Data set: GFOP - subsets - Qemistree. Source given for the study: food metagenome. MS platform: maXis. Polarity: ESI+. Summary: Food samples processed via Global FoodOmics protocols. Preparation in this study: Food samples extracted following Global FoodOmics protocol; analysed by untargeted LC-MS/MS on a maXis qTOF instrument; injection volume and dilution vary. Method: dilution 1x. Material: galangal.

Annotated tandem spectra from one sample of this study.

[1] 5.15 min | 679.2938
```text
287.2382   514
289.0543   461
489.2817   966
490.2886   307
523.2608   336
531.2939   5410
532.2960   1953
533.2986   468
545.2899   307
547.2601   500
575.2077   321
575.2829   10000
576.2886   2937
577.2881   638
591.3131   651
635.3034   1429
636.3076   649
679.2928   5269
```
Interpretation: The ion is C32H48NaO14+.
Annotated peaks: 289.0543 C11H13O9+; 489.2817 C26H42NaO7+ loss of C6H6O7; 635.3034 C31H48NaO12+ loss of CO2; 679.2928 C32H48NaO14+ precursor

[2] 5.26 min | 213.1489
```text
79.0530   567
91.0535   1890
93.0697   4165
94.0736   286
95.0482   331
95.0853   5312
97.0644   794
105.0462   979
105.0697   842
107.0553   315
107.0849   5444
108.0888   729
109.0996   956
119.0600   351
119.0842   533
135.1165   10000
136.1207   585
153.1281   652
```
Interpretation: Likely formula C12H20O3 ([M+H]+, ion C12H21O3+).
Annotated peaks: 91.0535 C7H7+ loss of C5H14O3; 93.0697 C7H9+ loss of C5H12O3; 95.0853 C7H11+ loss of C5H10O3; 97.0644 C6H9O+ loss of C6H12O2; 105.0697 C8H9+ loss of C4H12O3; 107.0849 C8H11+ loss of C4H10O3; 135.1165 C10H15+ loss of C2H6O3; 153.1281 C10H17O+ loss of C2H4O2

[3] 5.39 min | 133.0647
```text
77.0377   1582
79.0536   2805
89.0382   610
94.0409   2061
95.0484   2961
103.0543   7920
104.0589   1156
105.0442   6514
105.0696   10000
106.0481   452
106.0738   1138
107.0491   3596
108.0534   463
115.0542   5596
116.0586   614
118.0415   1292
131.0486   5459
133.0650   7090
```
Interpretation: The ion is C9H9O+.
Annotated peaks: 77.0377 C6H5+ loss of C3H4O; 79.0536 C6H7+ loss of C3H2O; 89.0382 C7H5+ loss of C2H4O; 94.0409 C6H6O+•; 95.0484 C6H7O+ loss of C3H2; 103.0543 C8H7+ loss of CH2O; 105.0696 C8H9+ loss of CO; 107.0491 C7H7O+ loss of C2H2; 115.0542 C9H7+ loss of H2O; 118.0415 C8H6O+•; 133.0650 C9H9O+ precursor
Ranked candidates for C9H8O [M+H]+: 17% 2H-1-Benzopyran, C1=Cc2ccccc2OC1; 8% 4-prop-2-ynylphenol, C#CCc1ccc(O)cc1; 75% not listed

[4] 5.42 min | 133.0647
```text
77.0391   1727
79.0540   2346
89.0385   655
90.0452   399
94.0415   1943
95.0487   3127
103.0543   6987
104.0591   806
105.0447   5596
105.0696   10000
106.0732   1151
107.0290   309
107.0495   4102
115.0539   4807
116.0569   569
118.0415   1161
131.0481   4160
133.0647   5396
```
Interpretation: The ion is C9H9O+.
Annotated peaks: 77.0391 C6H5+ loss of C3H4O; 79.0540 C6H7+ loss of C3H2O; 89.0385 C7H5+ loss of C2H4O; 94.0415 C6H6O+•; 95.0487 C6H7O+ loss of C3H2; 103.0543 C8H7+ loss of CH2O; 105.0696 C8H9+ loss of CO; 107.0495 C7H7O+ loss of C2H2; 115.0539 C9H7+ loss of H2O; 118.0415 C8H6O+•; 133.0647 C9H9O+ precursor
Ranked candidates for C9H8O [M+H]+: 17% 2H-1-Benzopyran, C1=Cc2ccccc2OC1; 8% 4-prop-2-ynylphenol, C#CCc1ccc(O)cc1; 75% not listed

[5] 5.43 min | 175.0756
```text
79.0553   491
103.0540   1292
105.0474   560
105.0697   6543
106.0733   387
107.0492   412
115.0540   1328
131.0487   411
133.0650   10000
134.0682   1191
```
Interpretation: The ion is C11H11O2+.
Annotated peaks: 103.0540 C8H7+ loss of C3H4O2; 105.0697 C8H9+ loss of C3H2O2; 107.0492 C7H7O+ loss of C4H4O; 115.0540 C9H7+ loss of C2H4O2; 131.0487 C9H7O+ loss of C2H4O; 133.0650 C9H9O+ loss of C2H2O
